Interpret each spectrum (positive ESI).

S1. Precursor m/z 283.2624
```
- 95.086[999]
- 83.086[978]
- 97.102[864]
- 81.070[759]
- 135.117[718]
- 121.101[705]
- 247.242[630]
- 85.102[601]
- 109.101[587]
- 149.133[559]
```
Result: Ion formula C18H35O2+; adduct and structure open. Likely class: Fatty Acyls. tR 325 s.
Peak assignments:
81.070 C6H9+
83.086 C6H11+
85.102 C6H13+
95.086 C7H11+
97.102 C7H13+
109.101 C8H13+
121.101 C9H13+
135.117 C10H15+
149.133 C11H17+
247.242 C18H31+

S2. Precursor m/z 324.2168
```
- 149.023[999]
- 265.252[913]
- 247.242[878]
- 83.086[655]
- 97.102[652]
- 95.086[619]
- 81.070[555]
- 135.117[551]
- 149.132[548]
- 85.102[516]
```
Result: Likely formula C18H26O4 ([M+NH4]+, ion C18H30NO4+). tR 328 s.
Peak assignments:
81.070 C6H9+
83.086 C6H11+
85.102 C6H13+
95.086 C7H11+
97.102 C7H13+
135.117 C10H15+
149.023 C8H5O3+
149.132 C11H17+

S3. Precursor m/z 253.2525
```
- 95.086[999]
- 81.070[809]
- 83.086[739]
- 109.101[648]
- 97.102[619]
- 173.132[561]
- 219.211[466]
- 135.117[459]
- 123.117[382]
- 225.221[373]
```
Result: Ion formula C17H33O+; adduct and structure open. tR 330 s.
Peak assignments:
81.070 C6H9+
83.086 C6H11+
95.086 C7H11+
97.102 C7H13+
109.101 C8H13+
123.117 C9H15+
135.117 C10H15+
219.211 C16H27+
225.221 C15H29O+

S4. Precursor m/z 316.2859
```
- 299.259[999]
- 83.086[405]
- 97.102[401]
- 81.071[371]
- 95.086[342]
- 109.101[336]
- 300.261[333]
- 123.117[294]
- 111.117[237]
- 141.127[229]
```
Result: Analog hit: Heptadecanoyl Ethanolamide | CCCCCCCCCCCCCCCCC(=O)NCCO | [M+H]+ | delta +1.9793 | +O -CH2. (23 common, 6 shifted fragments) Ion C18H38NO3+, neutral C18H37NO3. The scaffold is a hypothesis. tR 331 s.
Peak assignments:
83.086 C6H11+
95.086 C7H11+
97.102 C7H13+
109.101 C8H13+
111.117 C8H15+
123.117 C9H15+
299.259 C18H35O3+

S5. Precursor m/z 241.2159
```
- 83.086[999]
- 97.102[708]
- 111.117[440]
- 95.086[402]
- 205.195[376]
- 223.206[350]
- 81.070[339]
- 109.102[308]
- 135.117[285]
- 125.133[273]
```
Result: Likely formula C15H28O2 ([M+H]+, ion C15H29O2+). tR 332 s.
Peak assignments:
81.070 C6H9+
83.086 C6H11+
95.086 C7H11+
97.102 C7H13+
109.102 C8H13+
111.117 C8H15+
125.133 C9H17+
205.195 C15H25+
223.206 C15H27O+

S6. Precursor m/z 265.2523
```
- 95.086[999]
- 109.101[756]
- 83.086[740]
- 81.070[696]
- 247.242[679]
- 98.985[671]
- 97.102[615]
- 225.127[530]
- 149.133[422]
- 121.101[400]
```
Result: No annotation. tR 332 s.

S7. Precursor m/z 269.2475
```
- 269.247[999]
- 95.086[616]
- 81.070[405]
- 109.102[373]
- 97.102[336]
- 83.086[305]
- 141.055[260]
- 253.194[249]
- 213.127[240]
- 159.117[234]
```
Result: Ion formula C17H33O2+; adduct and structure open. tR 332 s.
Peak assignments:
81.070 C6H9+
83.086 C6H11+
95.086 C7H11+
97.102 C7H13+
109.102 C8H13+
269.247 precursor

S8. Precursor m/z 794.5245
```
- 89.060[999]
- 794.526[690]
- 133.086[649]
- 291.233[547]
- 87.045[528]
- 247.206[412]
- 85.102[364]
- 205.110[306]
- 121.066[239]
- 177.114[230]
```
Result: Ion formula C40H76NO14+; adduct and structure open. tR 333 s.
Peak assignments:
85.102 C6H13+
87.045 C4H7O2+
89.060 C4H9O2+
121.066 C8H9O+
133.086 C6H13O3+
177.114 C11H15NO+•
205.110 C12H15NO2+•
247.206 C17H27O+
291.233 C19H31O2+
794.526 precursor

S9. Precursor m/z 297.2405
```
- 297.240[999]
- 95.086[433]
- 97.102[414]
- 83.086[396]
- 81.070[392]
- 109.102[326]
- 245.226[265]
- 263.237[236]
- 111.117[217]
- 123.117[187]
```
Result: Level 3: related to FA 18:2, with +O (+15.9949 Da). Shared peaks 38, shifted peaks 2. Formula C18H32O3, [M+H]+. Reads as an extra oxygen (hydroxylated or oxidized form). Treat the relationship as a lead only. tR 334 s.
Peak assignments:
81.070 C6H9+
83.086 C6H11+
95.086 C7H11+
97.102 C7H13+
109.102 C8H13+
111.117 C8H15+
123.117 C9H15+
297.240 precursor

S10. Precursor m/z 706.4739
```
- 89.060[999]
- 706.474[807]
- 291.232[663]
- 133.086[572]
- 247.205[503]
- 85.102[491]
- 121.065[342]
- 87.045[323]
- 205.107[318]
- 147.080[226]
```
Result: Ion formula C36H68NO12+; adduct and structure open. tR 334 s.
Peak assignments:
85.102 C6H13+
87.045 C4H7O2+
89.060 C4H9O2+
121.065 C8H9O+
133.086 C6H13O3+
147.080 C10H11O+
247.205 C17H27O+
291.232 C19H31O2+
706.474 precursor

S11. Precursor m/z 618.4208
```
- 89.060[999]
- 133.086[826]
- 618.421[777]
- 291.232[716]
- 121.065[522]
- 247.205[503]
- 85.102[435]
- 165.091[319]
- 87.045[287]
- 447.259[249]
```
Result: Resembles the [M+NH4]+ spectrum of Nonoxynol-9 (CCCCCCCCCc1ccc(OCCOCCOCCOCCOCCOCCOCCOCCOCCO)cc1, m/z 634.4525); the precursor differs by -CH4. 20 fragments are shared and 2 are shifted. Likely C32H56O10, observed as [M+NH4]+. Treat the relationship as a lead only. tR 336 s.
Peak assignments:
85.102 C6H13+
87.045 C4H7O2+
89.060 C4H9O2+
121.065 C8H9O+
133.086 C6H13O3+
165.091 C10H13O2+
291.232 C19H31O2+
618.421 precursor

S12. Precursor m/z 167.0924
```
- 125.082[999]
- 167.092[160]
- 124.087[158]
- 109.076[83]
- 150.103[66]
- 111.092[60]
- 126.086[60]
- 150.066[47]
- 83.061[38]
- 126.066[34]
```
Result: Ion formula C7H11N4O+; adduct and structure open. Likely class: Organonitrogen compounds. tR 344 s.
Peak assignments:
109.076 C6H9N2+
111.092 C6H11N2+
124.087 C6H10N3+
125.082 C5H9N4+
150.066 C7H8N3O+
167.092 precursor

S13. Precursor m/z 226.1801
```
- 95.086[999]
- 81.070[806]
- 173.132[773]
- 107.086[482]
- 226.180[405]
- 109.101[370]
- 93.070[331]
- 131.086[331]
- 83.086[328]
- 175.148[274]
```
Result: Ion formula C13H24NO2+; adduct and structure open. tR 347 s.
Peak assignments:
81.070 C6H9+
83.086 C6H11+
93.070 C7H9+
95.086 C7H11+
107.086 C8H11+
109.101 C8H13+
131.086 C10H11+
173.132 C13H17+
226.180 precursor

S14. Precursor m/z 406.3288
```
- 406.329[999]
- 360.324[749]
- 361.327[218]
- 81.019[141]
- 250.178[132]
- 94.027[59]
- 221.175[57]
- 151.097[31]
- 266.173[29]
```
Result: Likely formula C23H45NO3 ([M+Na]+, ion C23H45NNaO3+). Another ion of the same compound would help confirm this. tR 350 s.
Peak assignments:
94.027 C3H5NNaO+
250.178 C13H25NNaO2+
360.324 C22H43NNaO+
406.329 precursor

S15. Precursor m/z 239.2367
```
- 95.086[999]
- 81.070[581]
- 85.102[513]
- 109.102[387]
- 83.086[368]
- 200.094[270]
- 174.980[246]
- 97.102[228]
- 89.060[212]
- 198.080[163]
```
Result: Ion formula C16H31O+; adduct and structure open. tR 351 s.
Peak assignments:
81.070 C6H9+
83.086 C6H11+
85.102 C6H13+
95.086 C7H11+
97.102 C7H13+
109.102 C8H13+

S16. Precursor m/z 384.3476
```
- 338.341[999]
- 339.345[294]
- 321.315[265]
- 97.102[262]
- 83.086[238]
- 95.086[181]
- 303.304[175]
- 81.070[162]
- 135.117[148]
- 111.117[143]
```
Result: Likely formula C23H45NO3 ([M+H]+, ion C23H46NO3+). tR 352 s.
Peak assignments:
81.070 C6H9+
83.086 C6H11+
95.086 C7H11+
97.102 C7H13+
111.117 C8H15+
135.117 C10H15+
303.304 C22H39+
321.315 C22H41O+
338.341 C22H44NO+
Structure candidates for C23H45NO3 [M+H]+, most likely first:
23-amino-23-oxotricosanoic acid, NC(=O)CCCCCCCCCCCCCCCCCCCCCC(=O)O 9%
2-amino-8-oxotricosanoic acid, CCCCCCCCCCCCCCCC(=O)CCCCCC(N)C(=O)O 5%
none of these 86%

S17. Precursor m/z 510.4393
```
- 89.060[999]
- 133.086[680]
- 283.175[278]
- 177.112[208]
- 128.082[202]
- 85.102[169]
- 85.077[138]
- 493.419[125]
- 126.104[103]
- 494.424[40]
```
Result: Likely formula C27H56O7 ([M+NH4]+, ion C27H60NO7+). tR 353 s.
Peak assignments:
85.102 C6H13+
283.175 C12H27O7+
Structure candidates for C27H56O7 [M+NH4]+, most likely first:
CCCCCCCCCCCCCCCOCCOCCOCCOCCOCCOCCO 50%
none of these 50%

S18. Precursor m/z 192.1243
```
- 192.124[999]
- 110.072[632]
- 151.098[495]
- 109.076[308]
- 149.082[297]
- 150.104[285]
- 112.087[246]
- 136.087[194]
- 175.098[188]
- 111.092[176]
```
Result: Ion formula C9H14N5+; adduct and structure open. tR 357 s.
Peak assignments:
109.076 C6H9N2+
110.072 C5H8N3+
111.092 C6H11N2+
112.087 C5H10N3+
136.087 C7H10N3+
149.082 C7H9N4+
151.098 C7H11N4+
175.098 C9H11N4+
192.124 precursor

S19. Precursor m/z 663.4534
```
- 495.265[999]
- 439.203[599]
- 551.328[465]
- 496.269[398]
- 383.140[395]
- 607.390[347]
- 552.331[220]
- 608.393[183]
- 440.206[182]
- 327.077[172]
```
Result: Level 2: Tris(2,4-di-tert-butylphenyl)phosphate | C42H63O4P | [M+H]+ | CC(C)(C)c1ccc(OP(=O)(Oc2ccc(C(C)(C)C)cc2C(C)(C)C)Oc2ccc(C(C)(C)C)cc2C(C)(C)C)c(C(C)(C)C)c1. (Organic phosphoric acids and derivatives). tR 368 s.
Peak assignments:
383.140 C22H24O4P+
439.203 C26H32O4P+
495.265 C30H40O4P+
551.328 C34H48O4P+
607.390 C38H56O4P+

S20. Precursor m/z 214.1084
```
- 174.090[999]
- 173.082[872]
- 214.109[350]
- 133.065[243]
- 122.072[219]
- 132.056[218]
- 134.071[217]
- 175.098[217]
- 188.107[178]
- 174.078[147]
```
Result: Ion formula C11H12N5+; adduct and structure open. tR 379 s.
Peak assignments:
122.072 C6H8N3+
132.056 C7H6N3+
134.071 C7H8N3+
173.082 C9H9N4+
174.078 C8H8N5+
174.090 C9H10N4+•
175.098 C9H11N4+
188.107 C10H12N4+•
214.109 precursor

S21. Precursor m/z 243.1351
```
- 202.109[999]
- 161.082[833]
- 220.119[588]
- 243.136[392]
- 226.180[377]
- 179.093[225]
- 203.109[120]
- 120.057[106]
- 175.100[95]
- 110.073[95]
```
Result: Ion formula C12H15N6+; adduct and structure open. Another ion of the same compound would help confirm this. tR 394 s.
Peak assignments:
110.073 C5H8N3+
161.082 C8H9N4+
202.109 C10H12N5+
243.136 precursor

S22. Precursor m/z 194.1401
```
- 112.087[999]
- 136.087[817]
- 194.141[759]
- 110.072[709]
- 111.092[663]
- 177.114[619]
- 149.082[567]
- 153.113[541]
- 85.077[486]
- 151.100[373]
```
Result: Ion formula C9H16N5+; adduct and structure open. tR 395 s.
Peak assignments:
85.077 C4H9N2+
110.072 C5H8N3+
111.092 C6H11N2+
112.087 C5H10N3+
136.087 C7H10N3+
149.082 C7H9N4+
153.113 C7H13N4+
194.141 precursor

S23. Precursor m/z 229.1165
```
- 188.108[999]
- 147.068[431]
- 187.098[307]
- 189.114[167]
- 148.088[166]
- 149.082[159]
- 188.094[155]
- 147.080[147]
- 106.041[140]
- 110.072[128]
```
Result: Unknown. tR 403 s.

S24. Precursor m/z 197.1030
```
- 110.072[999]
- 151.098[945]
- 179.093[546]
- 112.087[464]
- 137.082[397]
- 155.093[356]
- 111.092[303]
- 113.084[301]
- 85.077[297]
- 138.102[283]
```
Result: Ion formula C8H13N4O2+; adduct and structure open. tR 408 s.
Peak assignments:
85.077 C4H9N2+
110.072 C5H8N3+
111.092 C6H11N2+
112.087 C5H10N3+
137.082 C6H9N4+
138.102 C7H12N3+
151.098 C7H11N4+
155.093 C6H11N4O+
179.093 C8H11N4O+

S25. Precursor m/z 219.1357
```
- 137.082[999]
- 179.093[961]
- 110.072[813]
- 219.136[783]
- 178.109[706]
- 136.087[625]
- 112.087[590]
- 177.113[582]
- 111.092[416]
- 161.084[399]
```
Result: Ion formula C10H15N6+; adduct and structure open. tR 428 s.
Peak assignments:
110.072 C5H8N3+
111.092 C6H11N2+
112.087 C5H10N3+
136.087 C7H10N3+
137.082 C6H9N4+
178.109 C8H12N5+
219.136 precursor

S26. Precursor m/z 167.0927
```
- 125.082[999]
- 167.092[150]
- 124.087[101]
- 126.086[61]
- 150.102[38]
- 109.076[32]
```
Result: Likely formula C7H10N4O ([M+H]+, ion C7H11N4O+). Likely class: Organonitrogen compounds. tR 448 s.
Peak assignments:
124.087 C6H10N3+
125.082 C5H9N4+
167.092 precursor
Structure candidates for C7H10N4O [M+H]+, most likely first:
CC(=O)Nc1nc(C)nc(C)n1 (in silico) 6%
CC(=O)Nc1nnc(C)c(C)n1 (in silico) 5%
N-[6-(methylamino)pyrimidin-4-yl]acetamide, CNc1cc(NC(C)=O)ncn1 4%
none of these 85%

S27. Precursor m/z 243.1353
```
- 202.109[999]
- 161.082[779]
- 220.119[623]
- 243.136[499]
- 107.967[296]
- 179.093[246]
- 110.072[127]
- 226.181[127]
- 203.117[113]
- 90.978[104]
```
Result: Ion formula C12H15N6+; adduct and structure open. Another ion of the same compound would help confirm this. tR 455 s.
Peak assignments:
110.072 C5H8N3+
161.082 C8H9N4+
202.109 C10H12N5+
203.117 C10H13N5+•
243.136 precursor

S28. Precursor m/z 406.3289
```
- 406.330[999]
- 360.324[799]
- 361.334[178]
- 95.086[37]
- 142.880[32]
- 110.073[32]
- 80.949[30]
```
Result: No confident match or formula. tR 455 s.

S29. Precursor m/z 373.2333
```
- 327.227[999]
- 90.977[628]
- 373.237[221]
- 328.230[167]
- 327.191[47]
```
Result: Unassigned. tR 460 s.

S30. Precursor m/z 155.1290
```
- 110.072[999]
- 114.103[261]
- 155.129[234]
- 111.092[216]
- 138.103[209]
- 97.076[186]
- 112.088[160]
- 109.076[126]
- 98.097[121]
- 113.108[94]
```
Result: Likely formula C7H14N4 ([M+H]+, ion C7H15N4+). tR 461 s.
Peak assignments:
97.076 C5H9N2+
98.097 C6H12N+
109.076 C6H9N2+
110.072 C5H8N3+
111.092 C6H11N2+
112.088 C5H10N3+
113.108 C6H13N2+
114.103 C5H12N3+
138.103 C7H12N3+
155.129 precursor

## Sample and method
MS platform: Q Exactive
Run type: blank
Data set: MS Human Habitat Group 4
MassIVE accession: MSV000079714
